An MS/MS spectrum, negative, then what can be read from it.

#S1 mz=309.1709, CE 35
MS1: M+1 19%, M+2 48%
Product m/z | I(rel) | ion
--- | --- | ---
73.029 | 40 | C3H5O2-
99.008 | 1000 | C4H3O3-
117.019 | 70 | C4H5O4-
137.060 | 67 | C8H9O2-
151.040 | 108 | C8H7O3-
152.084 | 605 | C9H12O2-•
153.092 | 32 | 
190.100 | 54 | 
208.110 | 35 | 
209.154 | 927 | C13H21O2-
247.170 | 41 | C16H23O2- (loss of CH2O3)
252.100 | 41 | 
265.180 | 62 | C16H25O3- (loss of CO2)
309.171 | 301 | precursor
What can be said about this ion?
Composition C17H25O5-; not identified further. It comes off at 575 s.

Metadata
Species: Homo sapiens
MS platform: Thermo Fusion Tribrid Orbitrap
Treatment: before FMT-AID
Clinical group: ulcerative colitis
Material: colon biopsy
Sample: factor: Pre-FMT; chromatography: Reversed phase; ACQUITY UPLC CSH C18 (100 x 1 mm, 1.7 um); sample source: Biopsy
Study: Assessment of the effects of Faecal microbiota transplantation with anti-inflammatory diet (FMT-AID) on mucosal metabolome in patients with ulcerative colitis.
